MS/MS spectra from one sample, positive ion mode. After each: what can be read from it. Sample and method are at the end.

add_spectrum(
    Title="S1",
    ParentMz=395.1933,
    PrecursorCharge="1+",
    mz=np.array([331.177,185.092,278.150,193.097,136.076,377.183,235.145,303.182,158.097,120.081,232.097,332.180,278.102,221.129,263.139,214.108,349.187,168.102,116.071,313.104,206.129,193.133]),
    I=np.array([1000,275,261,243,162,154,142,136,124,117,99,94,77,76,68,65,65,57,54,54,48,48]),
    assignment=["C17H23N4O3+ (CH2O2 + H2O lost)","C8H13N2O3+","C14H20N3O3+","C10H13N2O2+","C8H10NO+","C18H25N4O5+ (H2O lost)","C13H19N2O2+","C16H23N4O2+ (C2H4O4 lost)","C11H12N+","C8H10N+","C13H14NO3+","","C14H16NO5+","C12H17N2O2+","C14H19N2O3+","C10H16NO4+","C17H25N4O4+ (CH2O2 lost)","C9H14NO2+","C5H10NO2+","","C11H16N3O+","C11H17N2O+"]
)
Likely formula C18H26N4O6 ([M+H]+, ion C18H27N4O6+). tR 2.9 min.

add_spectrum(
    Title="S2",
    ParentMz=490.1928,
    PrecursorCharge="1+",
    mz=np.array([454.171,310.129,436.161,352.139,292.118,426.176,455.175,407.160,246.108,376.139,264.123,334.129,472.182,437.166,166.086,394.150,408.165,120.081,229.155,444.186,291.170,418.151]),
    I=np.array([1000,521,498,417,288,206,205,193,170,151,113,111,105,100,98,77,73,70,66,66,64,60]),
    assignment=["C21H28NO10+ (2 H2O lost)","C15H20NO6+","C21H26NO9+ (3 H2O lost)","C17H22NO7+","C15H18NO5+","C20H28NO9+ (CH2O2 + H2O lost)","","","","C19H22NO7+","C14H18NO4+","","C21H30NO11+ (H2O lost)","","C9H12NO2+","C19H24NO8+ (C2H8O4 lost)","","C8H10N+","","C20H30NO10+ (CH2O2 lost)","","C21H24NO8+ (H8O4 lost)"]
)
Likely formula C21H31NO12 ([M+H]+, ion C21H32NO12+). tR 1.8 min.

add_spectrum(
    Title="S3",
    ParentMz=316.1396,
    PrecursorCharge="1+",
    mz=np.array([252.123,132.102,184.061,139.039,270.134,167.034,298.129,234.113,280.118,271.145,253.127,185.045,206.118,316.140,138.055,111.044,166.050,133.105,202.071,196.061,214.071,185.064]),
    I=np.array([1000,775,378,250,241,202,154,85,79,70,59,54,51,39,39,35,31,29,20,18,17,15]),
    assignment=["C13H18NO4+ (CH2O2 + H2O lost)","C6H14NO2+","C8H10NO4+","C7H7O3+","C13H20NO5+ (CH2O2 lost)","C8H7O4+","C14H20NO6+ (H2O lost)","C13H16NO3+ (CH6O4 lost)","C14H18NO5+ (2 H2O lost)","","","C8H9O5+","C12H16NO2+","precursor","","","","","","","",""]
)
Likely formula C14H21NO7 ([M+H]+, ion C14H22NO7+). tR 3.0 min.

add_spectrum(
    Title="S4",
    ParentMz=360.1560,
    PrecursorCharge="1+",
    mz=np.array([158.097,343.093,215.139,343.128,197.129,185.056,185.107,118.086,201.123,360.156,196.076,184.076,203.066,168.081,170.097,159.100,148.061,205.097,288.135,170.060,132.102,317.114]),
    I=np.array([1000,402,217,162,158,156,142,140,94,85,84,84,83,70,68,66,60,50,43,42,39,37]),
    assignment=["C11H12N+","","","C18H19N2O5+ (NH3 lost)","C10H17N2O2+","C7H9N2O4+","C12H13N2+","C5H12NO2+","C9H17N2O3+","precursor","C13H10NO+","C12H10NO+","C7H11N2O5+","C12H10N+","C12H12N+","","C5H10NO4+","C11H13N2O2+","C15H18N3O3+ (C3H4O2 lost)","C11H8NO+","",""]
)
Likely formula C18H21N3O5 ([M+H]+, ion C18H22N3O5+). tR 2.1 min.
Ranked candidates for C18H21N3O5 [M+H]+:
- CC1NC(C(=O)NC(CCC(=O)O)C(=O)O)Cc2c1[nH]c1ccccc21 (in silico) 0.17
- none of these 0.83

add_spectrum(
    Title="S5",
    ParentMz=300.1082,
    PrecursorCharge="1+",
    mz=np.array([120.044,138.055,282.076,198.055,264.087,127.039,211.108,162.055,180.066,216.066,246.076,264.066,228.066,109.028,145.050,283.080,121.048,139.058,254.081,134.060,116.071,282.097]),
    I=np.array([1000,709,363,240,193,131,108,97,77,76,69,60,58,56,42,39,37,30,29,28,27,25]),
    assignment=["C7H6NO+","C7H8NO2+","","C12H8NO2+","C13H14NO5+ (2 H2O lost)","C6H7O3+","","C9H8NO2+","C9H10NO3+","C12H10NO3+ (CH8O4 lost)","C13H12NO4+ (3 H2O lost)","","C13H10NO3+ (H8O4 lost)","C6H5O2+","C6H9O4+","","","","","","",""]
)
Likely formula C13H17NO7 ([M+H]+, ion C13H18NO7+). tR 1.9 min.
Ranked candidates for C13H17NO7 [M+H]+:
- O=C(O)c1ccccc1NC1OC(CO)C(O)C(O)C1O 0.11
- anthraniloyl-O-glucose, Nc1ccccc1C(=O)OC1OC(CO)C(O)C(O)C1O 0.06
- none of these 0.83

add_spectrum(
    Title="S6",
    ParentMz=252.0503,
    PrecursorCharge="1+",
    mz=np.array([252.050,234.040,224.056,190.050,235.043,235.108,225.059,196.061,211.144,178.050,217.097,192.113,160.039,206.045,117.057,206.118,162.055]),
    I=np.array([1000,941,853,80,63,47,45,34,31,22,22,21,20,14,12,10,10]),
    assignment=["precursor","C11H8NO5+ (H2O lost)","C10H10NO5+ (CO lost)","C10H8NO3+ (CH2O3 lost)","","","","","","","","","","","","",""]
)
Best ion formula, uncertain: C11H10NO6+. tR 1.8 min.

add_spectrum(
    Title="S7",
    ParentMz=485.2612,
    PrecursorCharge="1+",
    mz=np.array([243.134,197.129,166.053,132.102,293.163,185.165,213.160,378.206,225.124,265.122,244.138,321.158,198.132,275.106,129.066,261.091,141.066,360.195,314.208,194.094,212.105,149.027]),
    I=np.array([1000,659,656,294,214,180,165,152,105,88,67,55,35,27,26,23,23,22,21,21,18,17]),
    assignment=["C11H19N2O4+","C10H17N2O2+","C11H6N2+•","C6H14NO2+","C16H23NO4+•","C10H21N2O+","C11H21N2O2+","","C11H17N2O3+","C18H17O2+","","","","","","","","","","","",""]
)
Ion formula C22H37N4O8+; adduct and structure open. tR 2.2 min.

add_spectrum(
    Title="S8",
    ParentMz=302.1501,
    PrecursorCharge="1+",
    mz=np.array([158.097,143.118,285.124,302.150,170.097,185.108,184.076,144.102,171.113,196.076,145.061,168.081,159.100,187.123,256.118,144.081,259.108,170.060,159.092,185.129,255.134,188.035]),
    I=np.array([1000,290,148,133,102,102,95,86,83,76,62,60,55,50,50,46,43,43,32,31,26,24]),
    assignment=["C11H12N+","C7H15N2O+","C16H17N2O3+ (NH3 lost)","precursor","C12H12N+","C12H13N2+","C12H10NO+","C7H14NO2+","C8H15N2O2+","C13H10NO+","C5H9N2O3+","C12H10N+","","C12H15N2+","","C10H10N+","C14H15N2O3+ (C2H5N lost)","C11H8NO+","","","",""]
)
Likely formula C16H19N3O3 ([M+H]+, ion C16H20N3O3+). tR 1.9 min.
Ranked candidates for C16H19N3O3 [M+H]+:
- CC(NC(=O)C1Cc2c([nH]c3ccccc23)C(C)N1)C(=O)O (in silico) 0.16
- none of these 0.84

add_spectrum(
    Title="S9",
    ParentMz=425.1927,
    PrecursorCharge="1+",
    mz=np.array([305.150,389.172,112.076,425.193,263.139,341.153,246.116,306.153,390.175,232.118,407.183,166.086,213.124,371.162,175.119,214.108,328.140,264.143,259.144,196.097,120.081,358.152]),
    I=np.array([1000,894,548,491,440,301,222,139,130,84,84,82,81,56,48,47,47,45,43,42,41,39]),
    assignment=["C16H21N2O4+","C20H25N2O6+ (2 H2O lost)","C6H10NO+","precursor","C14H19N2O3+","","C17H14N2+•","","","C10H18NO5+","C20H27N2O7+ (H2O lost)","C9H12NO2+","C10H17N2O3+","","","C10H16NO4+","C15H22NO7+ (C5H7NO lost)","","C15H19N2O2+","C10H14NO3+","C8H10N+",""]
)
Likely formula C20H28N2O8 ([M+H]+, ion C20H29N2O8+). tR 1.9 min.

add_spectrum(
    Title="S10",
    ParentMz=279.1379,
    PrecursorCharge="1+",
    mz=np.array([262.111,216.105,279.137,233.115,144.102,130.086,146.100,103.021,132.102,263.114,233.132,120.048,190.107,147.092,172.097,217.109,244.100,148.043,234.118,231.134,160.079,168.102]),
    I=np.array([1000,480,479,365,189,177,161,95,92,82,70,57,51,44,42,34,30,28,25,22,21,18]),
    assignment=["C11H20NO4S+ (NH3 lost)","C10H18NO2S+ (CH5NO2 lost)","precursor","","C7H14NO2+","C6H12NO2+","C7H16NS+","C4H7OS+","C6H14NO2+","","C10H21N2O2S+ (CH2O2 lost)","C4H10NOS+","C8H16NO4+ (C3H7NS lost)","C9H11N2+","C8H14NO3+","","","","","","",""]
)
Likely formula C11H22N2O4S ([M+H]+, ion C11H23N2O4S+). tR 1.9 min.

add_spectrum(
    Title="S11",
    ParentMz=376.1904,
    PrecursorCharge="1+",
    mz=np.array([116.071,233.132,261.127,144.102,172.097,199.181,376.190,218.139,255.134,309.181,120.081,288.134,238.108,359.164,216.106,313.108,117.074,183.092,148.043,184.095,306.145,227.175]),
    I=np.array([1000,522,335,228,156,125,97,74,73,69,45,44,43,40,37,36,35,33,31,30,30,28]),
    assignment=["C5H10NO2+","C10H21N2O2S+","C11H21N2O3S+","C7H14NO2+","C8H14NO3+","C11H23N2O+","precursor","C10H20NO4+","C12H19N2O4+","C16H25N2O4+ (H5NOS lost)","C8H10N+","","C12H16NO4+","","","","","","","","",""]
)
Likely formula C16H29N3O5S ([M+H]+, ion C16H30N3O5S+). tR 2.4 min.

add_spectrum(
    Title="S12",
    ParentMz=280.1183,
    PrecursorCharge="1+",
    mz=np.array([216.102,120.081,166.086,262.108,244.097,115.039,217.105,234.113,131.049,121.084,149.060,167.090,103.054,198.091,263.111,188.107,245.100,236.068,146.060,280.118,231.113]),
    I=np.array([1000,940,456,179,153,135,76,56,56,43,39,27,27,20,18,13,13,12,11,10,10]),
    assignment=["C13H14NO2+ (CH2O2 + H2O lost)","C8H10N+","C9H12NO2+","C14H16NO4+ (H2O lost)","C14H14NO3+ (2 H2O lost)","C5H7O3+","","C13H16NO3+ (CH2O2 lost)","C9H7O+","","","","","","","","","","","precursor",""]
)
Ion formula C14H18NO5+; adduct and structure open. tR 3.0 min.

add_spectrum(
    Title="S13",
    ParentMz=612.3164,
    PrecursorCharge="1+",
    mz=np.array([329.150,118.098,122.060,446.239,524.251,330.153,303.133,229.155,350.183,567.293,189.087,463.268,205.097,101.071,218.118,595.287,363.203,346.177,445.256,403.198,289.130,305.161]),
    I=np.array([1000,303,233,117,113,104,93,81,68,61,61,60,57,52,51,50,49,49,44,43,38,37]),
    assignment=["","C4H12N3O+","C7H8NO+","C22H32N5O5+","C27H34N5O6+ (C3H8N2O lost)","","C16H19N2O4+","C11H21N2O3+","C16H24N5O4+","C29H39N6O6+ (CH3NO lost)","C7H13N2O4+","C22H35N6O5+","C11H13N2O2+","C4H9N2O+","C13H16NO2+","C30H39N6O7+ (NH3 lost)","C18H27N4O4+","","C22H33N6O4+","C20H27N4O5+","",""]
)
Likely formula C30H41N7O7 ([M+H]+, ion C30H42N7O7+). tR 1.8 min.

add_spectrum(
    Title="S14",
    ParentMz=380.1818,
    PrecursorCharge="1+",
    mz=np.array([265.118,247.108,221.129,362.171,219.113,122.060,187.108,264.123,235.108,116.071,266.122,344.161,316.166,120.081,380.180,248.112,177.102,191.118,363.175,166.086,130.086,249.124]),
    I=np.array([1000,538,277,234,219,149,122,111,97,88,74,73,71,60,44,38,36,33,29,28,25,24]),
    assignment=["C13H17N2O4+","C13H15N2O3+","C12H17N2O2+","C18H24N3O5+ (H2O lost)","C12H15N2O2+","C7H8NO+","C8H15N2O3+","C14H18NO4+","C12H15N2O3+","C5H10NO2+","","C18H22N3O4+ (2 H2O lost)","C17H22N3O3+ (CH2O2 + H2O lost)","C8H10N+","precursor","","","","","","",""]
)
Likely formula C18H25N3O6 ([M+H]+, ion C18H26N3O6+). Class: Carboxylic acids and derivatives. tR 2.6 min.

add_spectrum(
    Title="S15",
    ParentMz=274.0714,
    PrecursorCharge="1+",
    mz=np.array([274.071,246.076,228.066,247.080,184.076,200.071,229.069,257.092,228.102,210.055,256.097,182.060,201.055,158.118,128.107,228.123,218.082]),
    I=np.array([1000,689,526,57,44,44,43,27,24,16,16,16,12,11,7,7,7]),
    assignment=["precursor","C13H12NO4+ (CO lost)","C13H10NO3+ (CH2O2 lost)","","C12H10NO+ (C2H2O4 lost)","C12H10NO2+ (C2H2O3 lost)","","","","","","","","","","",""]
)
Likely formula C14H11NO5 ([M+H]+, ion C14H12NO5+). tR 1.9 min.

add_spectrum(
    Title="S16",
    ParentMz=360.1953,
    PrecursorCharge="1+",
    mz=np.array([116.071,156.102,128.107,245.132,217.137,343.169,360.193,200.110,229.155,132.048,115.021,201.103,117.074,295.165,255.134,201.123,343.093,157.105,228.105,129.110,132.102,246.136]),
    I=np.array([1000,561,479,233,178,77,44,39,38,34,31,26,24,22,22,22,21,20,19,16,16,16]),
    assignment=["C5H10NO2+","C8H14NO2+","C7H14NO+","C11H21N2O2S+","C10H21N2OS+","C16H27N2O4S+ (NH3 lost)","precursor","","","","","","","","","","","","","","",""]
)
Likely formula C16H29N3O4S ([M+H]+, ion C16H30N3O4S+). tR 2.5 min.

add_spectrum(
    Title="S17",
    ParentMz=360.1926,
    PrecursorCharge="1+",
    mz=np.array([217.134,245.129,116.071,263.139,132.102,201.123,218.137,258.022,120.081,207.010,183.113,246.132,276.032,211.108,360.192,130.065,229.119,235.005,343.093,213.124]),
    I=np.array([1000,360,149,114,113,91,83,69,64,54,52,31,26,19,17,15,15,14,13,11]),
    assignment=["C13H17N2O+","C14H17N2O2+","C5H10NO2+","C14H19N2O3+ (C5H7NO lost)","C6H14NO2+","C9H17N2O3+","","","C8H10N+","","C9H15N2O2+","","","","precursor","","","","",""]
)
Likely formula C19H25N3O4 ([M+H]+, ion C19H26N3O4+). tR 2.8 min.
Ranked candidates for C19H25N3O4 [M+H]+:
- Pro-Phe-Pro, O=C(NC(Cc1ccccc1)C(=O)N1CCCC1C(=O)O)C1CCCN1 0.46
- Phe-Pro-Pro, NC(Cc1ccccc1)C(=O)N1CCCC1C(=O)N1CCCC1C(=O)O 0.19
- none of these 0.35

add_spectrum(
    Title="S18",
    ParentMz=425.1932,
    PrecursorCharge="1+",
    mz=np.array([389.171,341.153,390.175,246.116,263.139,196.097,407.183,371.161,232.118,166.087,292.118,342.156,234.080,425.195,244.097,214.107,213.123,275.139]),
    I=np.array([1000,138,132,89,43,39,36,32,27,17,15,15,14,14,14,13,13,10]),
    assignment=["C20H25N2O6+ (2 H2O lost)","","","","C14H19N2O3+","","","","","","","","","precursor","","","",""]
)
Likely formula C20H28N2O8 ([M+H]+, ion C20H29N2O8+). Class: Carboxylic acids and derivatives. tR 2.1 min.
Ranked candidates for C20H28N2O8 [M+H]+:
- O=C(O)C(Cc1ccccc1)NC(=O)C1CCCN1CC(=O)C(O)C(O)C(O)CO (in silico) 0.07
- O=C(O)C(Cc1ccccc1)NC(=O)C1CCCN1CC1(O)OC(CO)C(O)C1O (in silico) 0.06
- none of these 0.87

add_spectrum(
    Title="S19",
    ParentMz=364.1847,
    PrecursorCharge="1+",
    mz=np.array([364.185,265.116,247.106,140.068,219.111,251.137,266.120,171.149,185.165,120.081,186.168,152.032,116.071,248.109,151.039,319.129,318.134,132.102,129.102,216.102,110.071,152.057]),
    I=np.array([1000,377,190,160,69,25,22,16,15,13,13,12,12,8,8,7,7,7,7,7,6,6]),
    assignment=["precursor","C11H18N2NaO4+ (C5H9NO lost)","C11H16N2NaO3+","C5H11NNaO2+","C10H16N2NaO2+","C11H20N2NaO3+","","C9H19N2O+","","","","","","","","","","","","","",""]
)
Likely formula C16H27N3O5 ([M+Na]+, ion C16H27N3NaO5+). tR 2.7 min.

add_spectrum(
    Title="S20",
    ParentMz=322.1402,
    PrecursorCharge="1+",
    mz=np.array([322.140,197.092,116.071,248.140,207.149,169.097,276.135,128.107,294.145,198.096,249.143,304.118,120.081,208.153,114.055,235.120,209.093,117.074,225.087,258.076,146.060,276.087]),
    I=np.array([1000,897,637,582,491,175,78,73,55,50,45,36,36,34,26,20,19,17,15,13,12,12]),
    assignment=["precursor","C9H13N2O3+","C5H10NO2+","C13H18N3O2+ (C2H2O3 lost)","C12H19N2O+","C8H13N2O2+","C14H18N3O3+ (CH2O2 lost)","C7H14NO+","C14H20N3O4+ (CO lost)","","","","C8H10N+","","","","","","","","",""]
)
Likely formula C15H19N3O5 ([M+H]+, ion C15H20N3O5+). tR 3.3 min.

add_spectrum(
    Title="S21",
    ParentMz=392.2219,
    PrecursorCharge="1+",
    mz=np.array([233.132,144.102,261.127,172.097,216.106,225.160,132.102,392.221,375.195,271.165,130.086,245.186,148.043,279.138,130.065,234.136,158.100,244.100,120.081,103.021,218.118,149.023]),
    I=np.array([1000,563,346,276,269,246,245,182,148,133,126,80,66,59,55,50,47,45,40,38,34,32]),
    assignment=["C10H21N2O2S+","C7H14NO2+","C11H21N2O3S+","C8H14NO3+","C10H18NO2S+","C12H21N2O2+","C6H14NO2+","precursor","C17H31N2O5S+ (NH3 lost)","C13H23N2O4+","C6H12NO2+","C12H25N2O3+","C5H10NO2S+","C11H23N2O4S+","C9H8N+","","C8H16NS+","C11H18NO3S+","","","",""]
)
Likely formula C17H33N3O5S ([M+H]+, ion C17H34N3O5S+). tR 3.0 min.

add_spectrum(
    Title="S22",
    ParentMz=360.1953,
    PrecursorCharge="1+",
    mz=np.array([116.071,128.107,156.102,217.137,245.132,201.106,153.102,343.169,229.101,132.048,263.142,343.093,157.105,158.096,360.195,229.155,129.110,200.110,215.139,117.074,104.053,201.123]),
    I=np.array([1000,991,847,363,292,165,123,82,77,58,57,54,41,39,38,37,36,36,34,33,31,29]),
    assignment=["C5H10NO2+","C7H14NO+","C8H14NO2+","C10H21N2OS+","C11H21N2O2S+","C9H17N2OS+","C8H13N2O+","C16H27N2O4S+ (NH3 lost)","C10H17N2O2S+","C5H10NOS+","C11H23N2O3S+ (C5H7NO lost)","","","","precursor","","","","","","",""]
)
Likely formula C16H29N3O4S ([M+H]+, ion C16H30N3O4S+). tR 2.4 min.

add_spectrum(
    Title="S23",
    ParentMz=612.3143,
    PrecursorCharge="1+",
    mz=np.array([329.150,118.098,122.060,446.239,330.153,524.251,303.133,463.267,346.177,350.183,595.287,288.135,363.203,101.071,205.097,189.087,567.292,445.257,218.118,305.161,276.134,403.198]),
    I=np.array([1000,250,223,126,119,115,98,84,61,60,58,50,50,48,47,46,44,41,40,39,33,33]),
    assignment=["C18H21N2O4+","C4H12N3O+","C7H8NO+","C22H32N5O5+","","C27H34N5O6+ (C3H8N2O lost)","","C22H35N6O5+","","C16H24N5O4+","C30H39N6O7+ (NH3 lost)","C15H18N3O3+","C18H27N4O4+","C4H9N2O+","C11H13N2O2+","C7H13N2O4+","C29H39N6O6+ (CH3NO lost)","C22H33N6O4+","","","",""]
)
Likely formula C30H41N7O7 ([M+H]+, ion C30H42N7O7+). tR 1.8 min.

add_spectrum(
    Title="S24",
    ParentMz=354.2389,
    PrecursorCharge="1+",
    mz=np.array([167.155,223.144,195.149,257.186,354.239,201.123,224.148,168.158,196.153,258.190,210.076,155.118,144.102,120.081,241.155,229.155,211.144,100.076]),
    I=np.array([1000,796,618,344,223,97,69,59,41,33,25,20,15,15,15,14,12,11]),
    assignment=["C10H19N2+","C12H19N2O2+","C11H19N2O+","C13H25N2O3+ (C5H7NO lost)","precursor","C9H17N2O3+","","","","","","","","","","","",""]
)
Likely formula C18H31N3O4 ([M+H]+, ion C18H32N3O4+). tR 3.0 min.

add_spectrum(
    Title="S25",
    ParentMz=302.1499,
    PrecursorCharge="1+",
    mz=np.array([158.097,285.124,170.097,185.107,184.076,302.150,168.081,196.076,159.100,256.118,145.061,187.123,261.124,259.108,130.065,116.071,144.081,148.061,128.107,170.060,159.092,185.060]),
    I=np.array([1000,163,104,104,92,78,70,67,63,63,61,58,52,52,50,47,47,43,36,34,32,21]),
    assignment=["C11H12N+","C16H17N2O3+ (NH3 lost)","C12H12N+","C12H13N2+","C12H10NO+","precursor","C12H10N+","C13H10NO+","","","C5H9N2O3+","C12H15N2+","C14H17N2O3+ (C2H3N lost)","C14H15N2O3+ (C2H5N lost)","C9H8N+","C5H10NO2+","C10H10N+","","","","",""]
)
Likely formula C16H19N3O3 ([M+H]+, ion C16H20N3O3+). tR 2.1 min.
Ranked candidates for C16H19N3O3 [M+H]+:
- CC(NC(=O)C1Cc2c([nH]c3ccccc23)C(C)N1)C(=O)O (in silico) 0.16
- none of these 0.84

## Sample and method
Organism: Tumebacillus sp. BK434
Instrument: Q Exactive
Preparation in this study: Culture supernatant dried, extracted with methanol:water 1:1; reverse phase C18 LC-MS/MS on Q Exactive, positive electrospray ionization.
Material: culture supernatant
Strain: Tumebacillus sp. BK434
Medium: R2A
Extract: methanol-water (1:1)
Method: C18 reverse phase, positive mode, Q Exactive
Title: Populus trees 153 microbial isolates
